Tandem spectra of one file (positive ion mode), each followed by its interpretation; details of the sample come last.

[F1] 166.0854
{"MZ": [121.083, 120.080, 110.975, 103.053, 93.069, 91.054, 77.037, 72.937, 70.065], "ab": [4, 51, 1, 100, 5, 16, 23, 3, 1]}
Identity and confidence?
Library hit: Phenylalanine; C9H11NO2; [M+H]+; NC(Cc1ccccc1)C(=O)O. (Organic acids and derivatives > Carboxylic acids and derivatives). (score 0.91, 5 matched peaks). It comes off at 0.6 min.
Peaks:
- m/z 91.054 C7H7+ benzyl/tropylium
- m/z 103.053 C8H7+
- m/z 120.080 C8H10N+ phenylalanine immonium

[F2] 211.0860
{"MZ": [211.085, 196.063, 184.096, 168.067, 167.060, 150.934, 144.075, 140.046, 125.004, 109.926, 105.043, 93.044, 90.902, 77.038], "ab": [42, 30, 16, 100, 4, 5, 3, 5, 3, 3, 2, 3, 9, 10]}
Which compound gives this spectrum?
Likely formula C13H10N2O ([M+H]+, ion C13H11N2O+). Confidence 0.95. It comes off at 0.9 min.
Peaks:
- m/z 77.038 C6H5+
- m/z 168.067 C11H8N2+•
- m/z 196.063 C12H8N2O+•
- m/z 211.085 C13H11N2O+ precursor

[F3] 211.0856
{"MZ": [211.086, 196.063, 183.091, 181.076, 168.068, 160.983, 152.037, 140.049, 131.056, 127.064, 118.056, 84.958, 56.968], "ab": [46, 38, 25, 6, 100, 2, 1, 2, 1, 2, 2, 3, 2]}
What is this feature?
[M+H]+, C13H10N2O, Cn1c2cccc(=O)c-2nc2ccccc21, Pyocyanin [level 2]. Class: Organoheterocyclic compounds / Diazanaphthalenes. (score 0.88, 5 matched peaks). It comes off at 1.0 min.
Peaks:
- m/z 140.049 C10H6N+
- m/z 168.068 C11H8N2+•
- m/z 181.076 C12H9N2+
- m/z 183.091 C12H11N2+
- m/z 196.063 C12H8N2O+•
- m/z 211.086 C13H11N2O+ precursor

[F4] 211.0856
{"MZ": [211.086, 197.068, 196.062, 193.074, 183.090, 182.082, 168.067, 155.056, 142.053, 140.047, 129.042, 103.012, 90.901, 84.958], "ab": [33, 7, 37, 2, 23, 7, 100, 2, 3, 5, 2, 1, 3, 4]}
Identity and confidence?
Putatively Pyocyanin (C13H10N2O, [M+H]+): Cn1c2cccc(=O)c-2nc2ccccc21 Stereochemistry is not determined. (Organoheterocyclic compounds > Diazanaphthalenes). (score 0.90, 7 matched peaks). It comes off at 1.1 min.
Peaks:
- m/z 168.067 C11H8N2+•
- m/z 183.090 C12H11N2+
- m/z 196.062 C12H8N2O+•
- m/z 211.086 C13H11N2O+ precursor

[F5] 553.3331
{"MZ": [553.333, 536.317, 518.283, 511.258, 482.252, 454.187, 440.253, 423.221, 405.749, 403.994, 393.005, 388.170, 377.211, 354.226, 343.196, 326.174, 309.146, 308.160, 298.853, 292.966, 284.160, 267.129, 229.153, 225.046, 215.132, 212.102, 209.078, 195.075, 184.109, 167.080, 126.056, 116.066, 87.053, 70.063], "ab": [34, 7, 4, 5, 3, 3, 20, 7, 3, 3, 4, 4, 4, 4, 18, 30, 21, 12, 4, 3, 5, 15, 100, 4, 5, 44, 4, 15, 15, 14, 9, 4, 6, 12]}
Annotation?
Likely formula C26H44N6O7 ([M+H]+, ion C26H45N6O7+). Confidence 0.92. It comes off at 2.8 min.
Peaks:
- m/z 167.080 C8H11N2O2+
- m/z 195.075 C9H11N2O3+
- m/z 212.102 C9H14N3O3+
- m/z 225.046 C4H9N4O7+
- m/z 229.153 C11H21N2O3+
- m/z 267.129 C8H19N4O6+
- m/z 284.160 C13H22N3O4+
- m/z 308.160 C15H22N3O4+
- m/z 343.196 C15H27N4O5+
- m/z 423.221 C20H31N4O6+
- m/z 440.253 C25H34N3O4+
- m/z 553.333 C26H45N6O7+ precursor

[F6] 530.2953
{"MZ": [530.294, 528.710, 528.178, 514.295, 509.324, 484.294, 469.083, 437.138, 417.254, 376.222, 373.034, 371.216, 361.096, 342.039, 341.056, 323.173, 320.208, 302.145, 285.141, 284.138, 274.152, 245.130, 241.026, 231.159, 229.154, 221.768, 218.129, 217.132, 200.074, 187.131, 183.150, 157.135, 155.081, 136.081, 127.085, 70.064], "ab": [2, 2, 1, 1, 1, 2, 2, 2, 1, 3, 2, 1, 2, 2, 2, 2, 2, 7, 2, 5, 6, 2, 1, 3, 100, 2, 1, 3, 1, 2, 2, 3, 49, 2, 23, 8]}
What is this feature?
Likely formula C27H39N5O6 ([M+H]+, ion C27H40N5O6+). Class: Polypeptides. Confidence 0.96. It comes off at 3.3 min.
Peaks:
- m/z 70.064 C4H8N+
- m/z 155.081 C7H11N2O2+
- m/z 229.154 C11H21N2O3+
- m/z 284.138 C16H18N3O2+
- m/z 302.145 C11H20N5O5+
- m/z 530.294 C27H40N5O6+ precursor
Possible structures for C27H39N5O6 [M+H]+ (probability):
- CCC(C)C(NC(=O)C1CCCN1C(=O)C(Cc1ccccc1)NC(=O)C1CCCN1C(=O)CN)C(=O)O, p=0.49
- CC(C)CC(NC(=O)C1CCCN1C(=O)C(Cc1ccccc1)NC(=O)C1CCCN1C(=O)CN)C(=O)O, p=0.21
- other, p=0.30

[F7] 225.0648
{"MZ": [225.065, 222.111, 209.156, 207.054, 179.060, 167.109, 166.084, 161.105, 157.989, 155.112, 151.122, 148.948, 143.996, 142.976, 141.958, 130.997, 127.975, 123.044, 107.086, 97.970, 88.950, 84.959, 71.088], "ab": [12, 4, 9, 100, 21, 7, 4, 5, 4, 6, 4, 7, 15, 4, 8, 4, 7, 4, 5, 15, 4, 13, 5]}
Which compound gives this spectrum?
Likely formula C13H8N2O2 ([M+H]+, ion C13H9N2O2+). Confidence 0.91. It comes off at 4.3 min.
Peaks:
- m/z 179.060 C12H7N2+
- m/z 207.054 C13H7N2O+
- m/z 225.065 C13H9N2O2+ precursor
Possible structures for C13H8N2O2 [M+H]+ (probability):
- phenazine-1-carboxylic acid, O=C(O)c1cccc2nc3ccccc3nc12, p=0.34
- other, p=0.66

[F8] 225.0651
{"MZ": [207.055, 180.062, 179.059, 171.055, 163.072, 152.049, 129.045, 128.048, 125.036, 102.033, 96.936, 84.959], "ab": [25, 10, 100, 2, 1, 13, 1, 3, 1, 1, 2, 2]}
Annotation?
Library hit: phenazine-1-carboxylic acid; C13H8N2O2; [M+H]+; O=C(O)c1cccc2nc3ccccc3nc12. Class: Organoheterocyclic compounds > Diazanaphthalenes. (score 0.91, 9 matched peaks). It comes off at 4.3 min.
Peaks:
- m/z 102.033 C7H4N+
- m/z 129.045 C8H5N2+
- m/z 152.049 C11H6N+
- m/z 171.055 C10H7N2O+
- m/z 179.059 C12H7N2+
- m/z 207.055 C13H7N2O+

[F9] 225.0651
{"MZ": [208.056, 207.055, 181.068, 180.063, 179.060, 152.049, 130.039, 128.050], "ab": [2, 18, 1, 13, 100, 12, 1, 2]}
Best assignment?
Neutral formula C13H8N2O2 ([M+H]+); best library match phenazine-1-carboxylic acid, SMILES c12ccccc1nc1c(C(=O)O)cccc1n2. Belongs to Organoheterocyclic compounds / Diazanaphthalenes. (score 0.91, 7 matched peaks). It comes off at 4.3 min.
Peaks:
- m/z 128.050 C9H6N+
- m/z 152.049 C11H6N+
- m/z 179.060 C12H7N2+
- m/z 207.055 C13H7N2O+

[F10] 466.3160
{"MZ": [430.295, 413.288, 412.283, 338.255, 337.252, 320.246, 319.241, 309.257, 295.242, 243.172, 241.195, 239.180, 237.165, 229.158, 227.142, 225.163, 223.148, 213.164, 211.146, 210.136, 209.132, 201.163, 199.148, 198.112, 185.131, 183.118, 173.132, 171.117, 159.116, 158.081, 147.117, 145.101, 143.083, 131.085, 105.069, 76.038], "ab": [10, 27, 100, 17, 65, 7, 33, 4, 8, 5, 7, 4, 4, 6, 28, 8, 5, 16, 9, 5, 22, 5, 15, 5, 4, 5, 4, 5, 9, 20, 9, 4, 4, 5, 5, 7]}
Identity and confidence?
Level 2: glycocholic acid | C26H43NO6 | [M+H]+ | CC(CCC(=O)NCC(=O)O)C1CCC2C3C(O)CC4CC(O)CCC4(C)C3CC(O)C12C No standard was run, so an isomer is possible. Class: Lipids and lipid-like molecules > Steroids and steroid derivatives. It comes off at 4.6 min.
Peaks:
- m/z 76.038 C2H6NO2+
- m/z 105.069 C8H9+
- m/z 131.085 C10H11+
- m/z 145.101 C11H13+
- m/z 147.117 C11H15+
- m/z 158.081 C7H12NO3+ (*C(C)CCC(=O)NCC(=O)O)
- m/z 159.116 C12H15+
- m/z 171.117 C13H15+
- m/z 173.132 C13H17+
- m/z 199.148 C15H19+
- m/z 209.132 C16H17+
- m/z 211.146 C16H19+
- m/z 213.164 C16H21+
- m/z 223.148 C17H19+
- m/z 225.163 C17H21+
- m/z 227.142 C16H19O+
- m/z 239.180 C18H23+
- m/z 241.195 C18H25+
- m/z 319.241 C24H31+
- m/z 337.252 C24H33O+
- m/z 412.283 C26H38NO3+
- m/z 430.295 C26H40NO4+

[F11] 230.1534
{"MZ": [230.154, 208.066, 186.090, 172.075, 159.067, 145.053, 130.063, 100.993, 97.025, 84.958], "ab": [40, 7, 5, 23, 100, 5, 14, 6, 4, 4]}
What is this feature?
Likely formula C15H19NO ([M+H]+, ion C15H20NO+). Class: Quinolines and derivatives. Confidence 0.96. It comes off at 4.6 min.
Peaks:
- m/z 159.067 C10H9NO+•
- m/z 172.075 C11H10NO+
- m/z 186.090 C12H12NO+
- m/z 230.154 C15H20NO+ precursor
Possible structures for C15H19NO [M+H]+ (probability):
- 2-hexyl-1H-quinolin-4-one, CCCCCCc1cc(=O)c2ccccc2[nH]1 (in silico), p=0.19
- 2-(2,3-dimethylbutyl)quinoline-4-one, CC(C)C(C)Cc1cc(=O)c2ccccc2[nH]1, p=0.07
- other, p=0.74

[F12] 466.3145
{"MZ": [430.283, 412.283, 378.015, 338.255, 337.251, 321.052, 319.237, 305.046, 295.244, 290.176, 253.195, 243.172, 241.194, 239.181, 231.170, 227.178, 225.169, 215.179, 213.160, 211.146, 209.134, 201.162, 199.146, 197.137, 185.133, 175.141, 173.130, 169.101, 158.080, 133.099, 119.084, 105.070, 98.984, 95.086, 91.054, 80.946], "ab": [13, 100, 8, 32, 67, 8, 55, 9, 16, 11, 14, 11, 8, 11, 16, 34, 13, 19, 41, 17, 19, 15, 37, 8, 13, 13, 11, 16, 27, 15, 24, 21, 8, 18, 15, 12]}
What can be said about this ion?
Ion formula C26H44NO6+; adduct and structure open. Class: Steroids and steroid derivatives. Confidence 1.00. It comes off at 4.7 min.
Peaks:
- m/z 91.054 C7H7+
- m/z 95.086 C7H11+
- m/z 105.070 C8H9+
- m/z 119.084 C9H11+
- m/z 158.080 C7H12NO3+
- m/z 169.101 C13H13+
- m/z 185.133 C14H17+
- m/z 201.162 C15H21+
- m/z 215.179 C16H23+
- m/z 227.178 C17H23+
- m/z 241.194 C18H25+
- m/z 243.172 C17H23O+
- m/z 253.195 C19H25+
- m/z 290.176 C17H24NO3+
- m/z 337.251 C24H33O+
- m/z 412.283 C26H38NO3+

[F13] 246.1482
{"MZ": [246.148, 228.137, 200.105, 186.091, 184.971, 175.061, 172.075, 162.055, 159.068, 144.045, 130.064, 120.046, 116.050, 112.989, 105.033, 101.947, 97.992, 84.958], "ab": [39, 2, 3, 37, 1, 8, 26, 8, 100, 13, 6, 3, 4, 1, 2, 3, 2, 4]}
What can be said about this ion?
Likely formula C15H19NO2 ([M+H]+, ion C15H20NO2+). Class: Quinolines and derivatives. Confidence 0.98. It comes off at 4.7 min.
Peaks:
- m/z 130.064 C9H8N+
- m/z 159.068 C10H9NO+•
- m/z 162.055 C9H8NO2+
- m/z 172.075 C11H10NO+
- m/z 186.091 C12H12NO+
- m/z 246.148 C15H20NO2+ precursor
Possible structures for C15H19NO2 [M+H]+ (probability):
- 2-hexyl-1-hydroxyquinolin-4-one, CCCCCCc1cc(=O)c2ccccc2n1O, p=0.47
- other, p=0.53

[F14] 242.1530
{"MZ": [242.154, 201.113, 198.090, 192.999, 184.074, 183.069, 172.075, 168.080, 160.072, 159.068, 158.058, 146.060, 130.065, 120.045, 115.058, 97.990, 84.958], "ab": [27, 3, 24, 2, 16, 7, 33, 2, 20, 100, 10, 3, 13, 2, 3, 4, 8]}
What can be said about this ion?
Ion formula C16H20NO+; adduct and structure open. Class: Quinolines and derivatives. Confidence 1.00. It comes off at 4.9 min.
Peaks:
- m/z 130.065 C9H8N+
- m/z 159.068 C10H9NO+•
- m/z 172.075 C11H10NO+
- m/z 198.090 C13H12NO+
- m/z 242.154 C16H20NO+ precursor

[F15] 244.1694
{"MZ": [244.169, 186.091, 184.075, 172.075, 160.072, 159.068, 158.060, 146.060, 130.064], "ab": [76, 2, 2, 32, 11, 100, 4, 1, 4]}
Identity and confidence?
Putatively HHQ (C16H21NO, [M+H]+): CCCCCCCc1cc(=O)c2ccccc2[nH]1. Compound class: Organoheterocyclic compounds / Quinolines and derivatives. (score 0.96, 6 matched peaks). It comes off at 5.1 min.
Peaks:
- m/z 130.064 C9H8N+
- m/z 146.060 C9H8NO+ (*c1cc(=O)c2ccccc2[nH]1)
- m/z 158.060 C10H8NO+ (*Cc1cc(=O)c2ccccc2[nH]1)
- m/z 159.068 C10H9NO+•
- m/z 172.075 C11H10NO+ (*CCc1cc(=O)c2ccccc2[nH]1)
- m/z 186.091 C12H12NO+ (*CCCc1cc(=O)c2ccccc2[nH]1)
- m/z 244.169 C16H22NO+ precursor

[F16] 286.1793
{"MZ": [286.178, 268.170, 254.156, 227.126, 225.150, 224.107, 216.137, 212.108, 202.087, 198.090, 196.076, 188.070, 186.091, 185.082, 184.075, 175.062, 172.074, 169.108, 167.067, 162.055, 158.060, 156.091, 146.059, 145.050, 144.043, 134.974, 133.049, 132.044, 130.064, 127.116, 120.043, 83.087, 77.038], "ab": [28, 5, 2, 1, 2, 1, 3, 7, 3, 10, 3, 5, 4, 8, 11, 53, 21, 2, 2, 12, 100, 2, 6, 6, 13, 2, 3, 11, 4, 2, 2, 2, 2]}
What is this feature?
Likely formula C18H23NO2 ([M+H]+, ion C18H24NO2+). Class: Quinolines and derivatives. Confidence 0.97. It comes off at 5.5 min.
Peaks:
- m/z 130.064 C9H8N+
- m/z 132.044 C8H6NO+
- m/z 144.043 C9H6NO+
- m/z 146.059 C9H8NO+
- m/z 158.060 C10H8NO+
- m/z 162.055 C9H8NO2+
- m/z 175.062 C10H9NO2+•
- m/z 184.075 C12H10NO+
- m/z 188.070 C11H10NO2+
- m/z 198.090 C13H12NO+
- m/z 268.170 C18H22NO+
- m/z 286.178 C18H24NO2+ precursor
Possible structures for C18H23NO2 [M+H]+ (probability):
- 1-hydroxy-2-(non-1-en-1-yl)quinolin-4-one, CCCCCCCC=Cc1cc(=O)c2ccccc2n1O, p=0.48
- CCCCCC=CCc1c(C)c(O)c2ccccc2[n+]1[O-], p=0.19
- other, p=0.33

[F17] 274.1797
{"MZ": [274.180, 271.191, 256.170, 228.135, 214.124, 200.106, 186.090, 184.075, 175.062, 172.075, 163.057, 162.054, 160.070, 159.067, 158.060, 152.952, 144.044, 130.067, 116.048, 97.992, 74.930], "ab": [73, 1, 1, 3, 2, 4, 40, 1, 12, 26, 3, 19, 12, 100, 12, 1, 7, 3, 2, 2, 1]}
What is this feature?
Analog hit: 2-Nonylquinolin-4(1h)-One | CCCCCCCCCc1cc(=O)c2ccccc2[nH]1 | [M+H]+ | delta +1.9793 | +O -CH2. Formula C17H23NO2, [M+H]+. Treat the relationship as a lead only. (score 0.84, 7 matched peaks). It comes off at 5.6 min.
Peaks:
- m/z 158.060 C10H8NO+
- m/z 159.067 C10H9NO+•
- m/z 162.054 C9H8NO2+
- m/z 172.075 C11H10NO+
- m/z 175.062 C10H9NO2+•
- m/z 186.090 C12H12NO+
- m/z 274.180 C17H24NO2+ precursor

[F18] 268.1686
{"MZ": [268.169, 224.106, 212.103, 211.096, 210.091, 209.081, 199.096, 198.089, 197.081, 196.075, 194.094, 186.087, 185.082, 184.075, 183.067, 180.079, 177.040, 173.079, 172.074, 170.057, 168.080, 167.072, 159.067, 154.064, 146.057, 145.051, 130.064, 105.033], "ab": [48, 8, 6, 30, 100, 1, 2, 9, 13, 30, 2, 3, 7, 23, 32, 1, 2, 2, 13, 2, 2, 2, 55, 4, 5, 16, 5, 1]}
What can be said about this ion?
Likely formula C18H21NO ([M+H]+, ion C18H22NO+). Class: Quinolines and derivatives. Confidence 0.86. It comes off at 5.8 min.
Peaks:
- m/z 130.064 C9H8N+
- m/z 145.051 C9H7NO+•
- m/z 159.067 C10H9NO+•
- m/z 172.074 C11H10NO+
- m/z 183.067 C12H9NO+•
- m/z 184.075 C12H10NO+
- m/z 196.075 C13H10NO+
- m/z 210.091 C14H12NO+
- m/z 224.106 C15H14NO+
- m/z 268.169 C18H22NO+ precursor
Possible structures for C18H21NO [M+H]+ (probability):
- CCCCCC=CC=Cc1cc(=O)c2ccccc2[nH]1 (in silico), p=0.11
- CCCCC=C1CC1c1[nH]c2ccccc2c(=O)c1C, p=0.05
- other, p=0.84

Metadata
Sample origin: Pseudomonas aeruginosa
Acquired on: impact
Preparation in this study: Cultures extracted with 1:1 ethyl acetate/methanol, dried, resuspended in methanol with glycocholic acid, diluted 10-fold. Bruker Maxis II qTOF, Agilent UPLC, Kinetex C18, 9 min water-acetonitrile gradient with 0.1% formic acid, positive mode data-dependent MS/MS.
Sample metadata: time: 72 h; strain: PAO1; medium: SCFM1 with 0.5% porcine gastric mucin
Project: Porcine Gastric Mucin Impacts Pseudomonas aeruginosa Chemotype
